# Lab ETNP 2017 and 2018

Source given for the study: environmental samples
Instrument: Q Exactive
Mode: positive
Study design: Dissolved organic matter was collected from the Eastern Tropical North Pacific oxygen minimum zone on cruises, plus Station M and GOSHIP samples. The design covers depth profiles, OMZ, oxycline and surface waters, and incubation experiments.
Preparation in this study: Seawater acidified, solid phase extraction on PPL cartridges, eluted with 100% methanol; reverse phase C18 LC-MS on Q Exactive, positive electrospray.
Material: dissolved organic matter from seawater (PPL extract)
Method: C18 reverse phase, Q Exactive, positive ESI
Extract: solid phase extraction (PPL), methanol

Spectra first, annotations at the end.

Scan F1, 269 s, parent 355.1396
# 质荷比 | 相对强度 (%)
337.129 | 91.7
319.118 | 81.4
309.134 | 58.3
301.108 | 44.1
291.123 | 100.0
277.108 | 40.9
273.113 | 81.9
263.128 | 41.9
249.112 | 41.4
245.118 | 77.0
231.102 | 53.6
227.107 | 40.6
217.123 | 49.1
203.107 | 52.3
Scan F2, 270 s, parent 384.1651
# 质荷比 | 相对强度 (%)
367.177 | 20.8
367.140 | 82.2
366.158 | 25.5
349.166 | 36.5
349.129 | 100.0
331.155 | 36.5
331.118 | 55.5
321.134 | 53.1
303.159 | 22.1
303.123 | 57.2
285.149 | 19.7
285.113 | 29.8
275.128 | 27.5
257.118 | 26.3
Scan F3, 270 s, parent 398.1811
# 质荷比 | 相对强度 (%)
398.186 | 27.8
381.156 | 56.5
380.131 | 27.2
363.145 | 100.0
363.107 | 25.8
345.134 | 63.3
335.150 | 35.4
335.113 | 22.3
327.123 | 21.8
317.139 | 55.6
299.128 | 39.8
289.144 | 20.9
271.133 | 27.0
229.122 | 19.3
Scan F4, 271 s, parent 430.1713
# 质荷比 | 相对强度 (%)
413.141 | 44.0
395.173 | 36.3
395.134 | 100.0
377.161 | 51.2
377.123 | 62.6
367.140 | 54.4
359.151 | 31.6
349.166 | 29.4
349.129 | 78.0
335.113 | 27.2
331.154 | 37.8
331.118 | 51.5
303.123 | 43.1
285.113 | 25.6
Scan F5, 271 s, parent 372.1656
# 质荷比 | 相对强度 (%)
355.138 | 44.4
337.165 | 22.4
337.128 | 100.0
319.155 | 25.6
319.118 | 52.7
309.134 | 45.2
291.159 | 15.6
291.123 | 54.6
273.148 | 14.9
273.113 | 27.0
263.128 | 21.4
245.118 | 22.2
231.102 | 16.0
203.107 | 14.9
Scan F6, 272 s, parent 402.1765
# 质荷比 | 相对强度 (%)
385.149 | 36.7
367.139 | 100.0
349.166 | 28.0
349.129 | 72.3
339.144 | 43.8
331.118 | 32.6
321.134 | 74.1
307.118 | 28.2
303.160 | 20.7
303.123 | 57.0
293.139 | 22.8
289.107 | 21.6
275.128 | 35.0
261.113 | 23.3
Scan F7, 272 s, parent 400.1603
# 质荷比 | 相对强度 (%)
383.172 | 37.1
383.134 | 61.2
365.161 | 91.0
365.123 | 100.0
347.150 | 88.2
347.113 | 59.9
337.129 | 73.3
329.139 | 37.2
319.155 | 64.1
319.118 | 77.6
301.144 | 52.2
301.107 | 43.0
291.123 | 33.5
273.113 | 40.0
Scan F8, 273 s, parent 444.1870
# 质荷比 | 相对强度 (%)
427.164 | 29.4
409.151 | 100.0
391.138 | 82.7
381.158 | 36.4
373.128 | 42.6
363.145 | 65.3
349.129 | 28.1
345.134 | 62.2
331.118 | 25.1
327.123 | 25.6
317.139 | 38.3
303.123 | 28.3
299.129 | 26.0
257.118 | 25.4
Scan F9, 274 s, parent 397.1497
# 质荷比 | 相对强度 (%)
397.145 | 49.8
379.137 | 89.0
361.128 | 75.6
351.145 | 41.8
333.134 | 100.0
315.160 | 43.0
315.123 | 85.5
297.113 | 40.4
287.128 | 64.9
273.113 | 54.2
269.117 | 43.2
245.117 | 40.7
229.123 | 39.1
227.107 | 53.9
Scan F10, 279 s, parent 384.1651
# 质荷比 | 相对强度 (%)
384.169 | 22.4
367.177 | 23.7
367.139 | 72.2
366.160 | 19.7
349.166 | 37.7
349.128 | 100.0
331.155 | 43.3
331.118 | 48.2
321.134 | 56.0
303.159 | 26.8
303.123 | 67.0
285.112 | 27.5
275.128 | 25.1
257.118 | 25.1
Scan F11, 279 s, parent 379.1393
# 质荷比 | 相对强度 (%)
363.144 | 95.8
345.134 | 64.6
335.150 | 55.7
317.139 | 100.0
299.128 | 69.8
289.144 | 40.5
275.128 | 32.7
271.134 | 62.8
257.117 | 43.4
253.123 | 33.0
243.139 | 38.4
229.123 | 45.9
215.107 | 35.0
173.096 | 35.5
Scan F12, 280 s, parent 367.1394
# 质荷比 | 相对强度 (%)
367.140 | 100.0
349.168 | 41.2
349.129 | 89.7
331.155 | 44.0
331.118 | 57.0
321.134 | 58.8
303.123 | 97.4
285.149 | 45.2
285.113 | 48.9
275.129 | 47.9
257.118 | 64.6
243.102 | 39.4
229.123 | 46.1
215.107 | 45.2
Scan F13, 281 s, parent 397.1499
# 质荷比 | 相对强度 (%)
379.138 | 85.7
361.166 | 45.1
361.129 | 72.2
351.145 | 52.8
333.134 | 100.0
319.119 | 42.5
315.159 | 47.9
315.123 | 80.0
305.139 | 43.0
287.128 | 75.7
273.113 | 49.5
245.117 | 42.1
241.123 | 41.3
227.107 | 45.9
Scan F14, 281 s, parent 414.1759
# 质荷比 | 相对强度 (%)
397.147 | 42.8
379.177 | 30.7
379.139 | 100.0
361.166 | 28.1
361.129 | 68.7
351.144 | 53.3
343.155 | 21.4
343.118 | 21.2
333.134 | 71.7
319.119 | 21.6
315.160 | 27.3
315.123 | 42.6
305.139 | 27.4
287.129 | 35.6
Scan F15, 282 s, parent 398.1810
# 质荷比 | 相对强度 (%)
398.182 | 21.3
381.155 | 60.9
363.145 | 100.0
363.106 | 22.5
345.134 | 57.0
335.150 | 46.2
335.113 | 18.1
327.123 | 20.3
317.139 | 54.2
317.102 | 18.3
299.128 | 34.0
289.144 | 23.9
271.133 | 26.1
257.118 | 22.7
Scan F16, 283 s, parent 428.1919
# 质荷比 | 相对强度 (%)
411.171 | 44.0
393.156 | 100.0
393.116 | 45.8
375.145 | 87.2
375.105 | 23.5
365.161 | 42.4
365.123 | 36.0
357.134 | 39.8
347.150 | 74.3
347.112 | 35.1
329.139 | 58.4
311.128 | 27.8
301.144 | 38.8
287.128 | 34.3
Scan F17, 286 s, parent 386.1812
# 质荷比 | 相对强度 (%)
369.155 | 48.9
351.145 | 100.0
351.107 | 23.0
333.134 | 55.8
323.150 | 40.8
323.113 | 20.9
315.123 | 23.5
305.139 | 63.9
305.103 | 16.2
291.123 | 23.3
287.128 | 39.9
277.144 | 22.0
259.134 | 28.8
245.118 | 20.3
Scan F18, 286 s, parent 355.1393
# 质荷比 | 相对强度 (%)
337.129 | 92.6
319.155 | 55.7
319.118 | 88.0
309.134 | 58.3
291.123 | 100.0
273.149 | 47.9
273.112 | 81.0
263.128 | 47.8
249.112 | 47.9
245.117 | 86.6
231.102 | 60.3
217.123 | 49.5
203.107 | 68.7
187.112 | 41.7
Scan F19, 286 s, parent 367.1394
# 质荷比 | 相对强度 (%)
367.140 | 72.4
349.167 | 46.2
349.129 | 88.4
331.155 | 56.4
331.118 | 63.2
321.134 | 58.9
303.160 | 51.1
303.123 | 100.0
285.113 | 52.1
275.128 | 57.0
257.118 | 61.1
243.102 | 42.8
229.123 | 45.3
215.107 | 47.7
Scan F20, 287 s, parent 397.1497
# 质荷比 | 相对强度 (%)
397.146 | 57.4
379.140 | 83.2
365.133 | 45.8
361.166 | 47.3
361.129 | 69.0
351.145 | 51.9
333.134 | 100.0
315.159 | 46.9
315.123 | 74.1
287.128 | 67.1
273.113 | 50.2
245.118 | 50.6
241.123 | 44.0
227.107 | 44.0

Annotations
F1 (355.1396): Ion C17H23O8+, likely [M+H]+ of C17H22O8; structure open.
Peak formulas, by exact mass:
337.129 C17H21O7+ (loss of H2O)
319.118 C17H19O6+ (loss of 2 H2O)
309.134 C16H21O6+ (loss of CH2O2)
301.108 C17H17O5+ (loss of 3 H2O)
291.123 C16H19O5+ (loss of CH2O2 + H2O)
277.108 C15H17O5+ (loss of C2H6O3)
273.113 C16H17O4+ (loss of CH6O4)
263.128 C15H19O4+ (loss of C2H4O4)
249.112 C14H17O4+ (loss of C3H6O4)
245.118 C15H17O3+ (loss of C2H6O5)
231.102 C14H15O3+ (loss of C3H8O5)
227.107 C15H15O2+ (loss of C2H8O6)
217.123 C14H17O2+ (loss of C3H6O6)
203.107 C13H15O2+ (loss of C4H8O6)
F2 (384.1651): The ion is C18H26NO8+.
Peak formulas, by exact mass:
367.140 C18H23O8+ (loss of NH3)
349.129 C18H21O7+ (loss of H2O + NH3)
331.118 C18H19O6+ (loss of 2 H2O + NH3)
321.134 C17H21O6+ (loss of CH5NO2)
303.123 C17H19O5+ (loss of CH7NO3)
285.113 C17H17O4+ (loss of CH9NO4)
275.128 C16H19O4+ (loss of C2H7NO4)
257.118 C16H17O3+ (loss of C2H9NO5)
F3 (398.1811): Ion C19H28NO8+, likely [M+NH4]+ of C19H24O8; structure open.
Peak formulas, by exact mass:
398.186 precursor
381.156 C19H25O8+ (loss of NH3)
363.145 C19H23O7+ (loss of H2O + NH3)
345.134 C19H21O6+ (loss of 2 H2O + NH3)
335.150 C18H23O6+ (loss of CH5NO2)
335.113 C17H19O7+ (loss of C2H9NO)
327.123 C19H19O5+ (loss of H9NO3)
317.139 C18H21O5+ (loss of CH7NO3)
299.128 C18H19O4+ (loss of CH9NO4)
289.144 C17H21O4+ (loss of C2H7NO4)
271.133 C17H19O3+ (loss of C2H9NO5)
229.122 C15H17O2+ (loss of C4H11NO6)
F4 (430.1713): Ion C19H28NO10+, likely [M+NH4]+ of C19H24O10; structure open. (p = 0.97).
Peak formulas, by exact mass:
395.134 C19H23O9+ (loss of H2O + NH3)
377.123 C19H21O8+ (loss of 2 H2O + NH3)
367.140 C18H23O8+ (loss of CH5NO2)
349.129 C18H21O7+ (loss of CH7NO3)
335.113 C17H19O7+ (loss of C2H9NO3)
331.118 C18H19O6+ (loss of CH9NO4)
303.123 C17H19O5+ (loss of C2H9NO5)
285.113 C17H17O4+ (loss of C2H11NO6)
F5 (372.1656): The ion is C17H26NO8+.
Peak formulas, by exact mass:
355.138 C17H23O8+ (loss of NH3)
337.128 C17H21O7+ (loss of H2O + NH3)
319.118 C17H19O6+ (loss of 2 H2O + NH3)
309.134 C16H21O6+ (loss of CH5NO2)
291.123 C16H19O5+ (loss of CH7NO3)
273.113 C16H17O4+ (loss of CH9NO4)
263.128 C15H19O4+ (loss of C2H7NO4)
245.118 C15H17O3+ (loss of C2H9NO5)
231.102 C14H15O3+ (loss of C3H11NO5)
203.107 C13H15O2+ (loss of C4H11NO6)
F6 (402.1765): Ion C18H28NO9+, likely [M+NH4]+ of C18H24O9; structure open. (p = 0.99).
Peak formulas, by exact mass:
385.149 C18H25O9+ (loss of NH3)
367.139 C18H23O8+ (loss of H2O + NH3)
349.129 C18H21O7+ (loss of 2 H2O + NH3)
339.144 C17H23O7+ (loss of CH5NO2)
331.118 C18H19O6+ (loss of H9NO3)
321.134 C17H21O6+ (loss of CH7NO3)
307.118 C16H19O6+ (loss of C2H9NO3)
303.123 C17H19O5+ (loss of CH9NO4)
293.139 C16H21O5+ (loss of C2H7NO4)
289.107 C16H17O5+ (loss of C2H11NO4)
275.128 C16H19O4+ (loss of C2H9NO5)
261.113 C15H17O4+ (loss of C3H11NO5)
F7 (400.1603): The ion is C18H26NO9+.
Peak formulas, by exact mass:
383.134 C18H23O9+ (loss of NH3)
365.123 C18H21O8+ (loss of H2O + NH3)
347.113 C18H19O7+ (loss of 2 H2O + NH3)
337.129 C17H21O7+ (loss of CH5NO2)
319.118 C17H19O6+ (loss of CH7NO3)
301.107 C17H17O5+ (loss of CH9NO4)
291.123 C16H19O5+ (loss of C2H7NO4)
273.113 C16H17O4+ (loss of C2H9NO5)
F8 (444.1870): Ion C20H30NO10+, likely [M+NH4]+ of C20H26O10; structure open.
Peak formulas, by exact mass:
409.151 C20H25O9+ (loss of H2O + NH3)
391.138 C20H23O8+ (loss of 2 H2O + NH3)
373.128 C20H21O7+ (loss of H9NO3)
363.145 C19H23O7+ (loss of CH7NO3)
349.129 C18H21O7+ (loss of C2H9NO3)
345.134 C19H21O6+ (loss of CH9NO4)
331.118 C18H19O6+ (loss of C2H11NO4)
327.123 C19H19O5+ (loss of CH11NO5)
317.139 C18H21O5+ (loss of C2H9NO5)
303.123 C17H19O5+ (loss of C3H11NO5)
299.129 C18H19O4+ (loss of C2H11NO6)
F9 (397.1497): Ion C19H25O9+, likely [M+H]+ of C19H24O9; structure open.
Peak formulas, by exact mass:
397.145 precursor
361.128 C19H21O7+ (loss of 2 H2O)
351.145 C18H23O7+ (loss of CH2O2)
333.134 C18H21O6+ (loss of CH2O2 + H2O)
315.123 C18H19O5+ (loss of CH6O4)
297.113 C18H17O4+ (loss of CH8O5)
287.128 C17H19O4+ (loss of C2H6O5)
273.113 C16H17O4+ (loss of C3H8O5)
269.117 C17H17O3+ (loss of C2H8O6)
245.117 C15H17O3+ (loss of C4H8O6)
229.123 C15H17O2+ (loss of C4H8O7)
227.107 C15H15O2+ (loss of C4H10O7)
F10 (384.1651): Ion C18H26NO8+, likely [M+NH4]+ of C18H22O8; structure open. (p = 0.96).
Peak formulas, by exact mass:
384.169 precursor
367.139 C18H23O8+ (loss of NH3)
349.128 C18H21O7+ (loss of H2O + NH3)
331.118 C18H19O6+ (loss of 2 H2O + NH3)
321.134 C17H21O6+ (loss of CH5NO2)
303.123 C17H19O5+ (loss of CH7NO3)
285.112 C17H17O4+ (loss of CH9NO4)
275.128 C16H19O4+ (loss of C2H7NO4)
257.118 C16H17O3+ (loss of C2H9NO5)
F11 (379.1393): Ion formula probably C19H23O8+. (p = 0.75).
Peak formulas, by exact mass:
317.139 C18H21O5+ (loss of CH2O3)
299.128 C18H19O4+ (loss of CH4O4)
289.144 C17H21O4+ (loss of C2H2O4)
275.128 C16H19O4+ (loss of C3H4O4)
271.134 C17H19O3+ (loss of C2H4O5)
257.117 C16H17O3+ (loss of C3H6O5)
253.123 C17H17O2+ (loss of C2H6O6)
243.139 C16H19O2+ (loss of C3H4O6)
229.123 C15H17O2+ (loss of C4H6O6)
215.107 C14H15O2+ (loss of C5H8O6)
173.096 C12H13O+
F12 (367.1394): The ion is C18H23O8+. (p = 0.99).
Peak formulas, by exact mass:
367.140 precursor
349.129 C18H21O7+ (loss of H2O)
331.118 C18H19O6+ (loss of 2 H2O)
321.134 C17H21O6+ (loss of CH2O2)
303.123 C17H19O5+ (loss of CH2O2 + H2O)
285.113 C17H17O4+ (loss of CH6O4)
275.129 C16H19O4+ (loss of C2H4O4)
257.118 C16H17O3+ (loss of C2H6O5)
243.102 C15H15O3+ (loss of C3H8O5)
229.123 C15H17O2+ (loss of C3H6O6)
215.107 C14H15O2+ (loss of C4H8O6)
F13 (397.1499): The ion is C19H25O9+.
Peak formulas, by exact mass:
379.138 C19H23O8+ (loss of H2O)
361.129 C19H21O7+ (loss of 2 H2O)
351.145 C18H23O7+ (loss of CH2O2)
333.134 C18H21O6+ (loss of CH2O2 + H2O)
319.119 C17H19O6+ (loss of C2H6O3)
315.123 C18H19O5+ (loss of CH6O4)
305.139 C17H21O5+ (loss of C2H4O4)
287.128 C17H19O4+ (loss of C2H6O5)
273.113 C16H17O4+ (loss of C3H8O5)
245.117 C15H17O3+ (loss of C4H8O6)
241.123 C16H17O2+ (loss of C3H8O7)
227.107 C15H15O2+ (loss of C4H10O7)
F14 (414.1759): Ion C19H28NO9+, likely [M+NH4]+ of C19H24O9; structure open. (p = 0.97).
Peak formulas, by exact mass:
379.139 C19H23O8+ (loss of H2O + NH3)
361.129 C19H21O7+ (loss of 2 H2O + NH3)
351.144 C18H23O7+ (loss of CH5NO2)
343.118 C19H19O6+ (loss of H9NO3)
333.134 C18H21O6+ (loss of CH7NO3)
319.119 C17H19O6+ (loss of C2H9NO3)
315.123 C18H19O5+ (loss of CH9NO4)
305.139 C17H21O5+ (loss of C2H7NO4)
287.129 C17H19O4+ (loss of C2H9NO5)
F15 (398.1810): Ion C19H28NO8+, likely [M+NH4]+ of C19H24O8; structure open.
Peak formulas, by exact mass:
398.182 precursor
381.155 C19H25O8+ (loss of NH3)
363.145 C19H23O7+ (loss of H2O + NH3)
345.134 C19H21O6+ (loss of 2 H2O + NH3)
335.150 C18H23O6+ (loss of CH5NO2)
335.113 C17H19O7+ (loss of C2H9NO)
327.123 C19H19O5+ (loss of H9NO3)
317.139 C18H21O5+ (loss of CH7NO3)
317.102 C17H17O6+ (loss of C2H11NO2)
299.128 C18H19O4+ (loss of CH9NO4)
289.144 C17H21O4+ (loss of C2H7NO4)
271.133 C17H19O3+ (loss of C2H9NO5)
257.118 C16H17O3+ (loss of C3H11NO5)
F16 (428.1919): Ion C20H30NO9+, likely [M+NH4]+ of C20H26O9; structure open. (p = 0.97).
Peak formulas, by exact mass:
393.156 C20H25O8+ (loss of H2O + NH3)
375.145 C20H23O7+ (loss of 2 H2O + NH3)
365.161 C19H25O7+ (loss of CH5NO2)
365.123 C18H21O8+ (loss of C2H9NO)
357.134 C20H21O6+ (loss of H9NO3)
347.150 C19H23O6+ (loss of CH7NO3)
347.112 C18H19O7+ (loss of C2H11NO2)
329.139 C19H21O5+ (loss of CH9NO4)
311.128 C19H19O4+ (loss of CH11NO5)
301.144 C18H21O4+ (loss of C2H9NO5)
287.128 C17H19O4+ (loss of C3H11NO5)
F17 (386.1812): Ion C18H28NO8+, likely [M+NH4]+ of C18H24O8; structure open. (p = 0.98).
Peak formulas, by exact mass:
369.155 C18H25O8+ (loss of NH3)
351.145 C18H23O7+ (loss of H2O + NH3)
333.134 C18H21O6+ (loss of 2 H2O + NH3)
323.150 C17H23O6+ (loss of CH5NO2)
323.113 C16H19O7+ (loss of C2H9NO)
315.123 C18H19O5+ (loss of H9NO3)
305.139 C17H21O5+ (loss of CH7NO3)
305.103 C16H17O6+ (loss of C2H11NO2)
291.123 C16H19O5+ (loss of C2H9NO3)
287.128 C17H19O4+ (loss of CH9NO4)
277.144 C16H21O4+ (loss of C2H7NO4)
259.134 C16H19O3+ (loss of C2H9NO5)
245.118 C15H17O3+ (loss of C3H11NO5)
F18 (355.1393): Ion C17H23O8+, likely [M+H]+ of C17H22O8; structure open.
Peak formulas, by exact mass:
337.129 C17H21O7+ (loss of H2O)
319.118 C17H19O6+ (loss of 2 H2O)
309.134 C16H21O6+ (loss of CH2O2)
291.123 C16H19O5+ (loss of CH2O2 + H2O)
273.112 C16H17O4+ (loss of CH6O4)
263.128 C15H19O4+ (loss of C2H4O4)
249.112 C14H17O4+ (loss of C3H6O4)
245.117 C15H17O3+ (loss of C2H6O5)
231.102 C14H15O3+ (loss of C3H8O5)
217.123 C14H17O2+ (loss of C3H6O6)
203.107 C13H15O2+ (loss of C4H8O6)
187.112 C13H15O+ (loss of C4H8O7)
F19 (367.1394): The ion is C18H23O8+. (p = 0.99).
Peak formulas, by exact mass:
367.140 precursor
349.129 C18H21O7+ (loss of H2O)
331.118 C18H19O6+ (loss of 2 H2O)
321.134 C17H21O6+ (loss of CH2O2)
303.123 C17H19O5+ (loss of CH2O2 + H2O)
285.113 C17H17O4+ (loss of CH6O4)
275.128 C16H19O4+ (loss of C2H4O4)
257.118 C16H17O3+ (loss of C2H6O5)
243.102 C15H15O3+ (loss of C3H8O5)
229.123 C15H17O2+ (loss of C3H6O6)
215.107 C14H15O2+ (loss of C4H8O6)
F20 (397.1497): Not annotated.
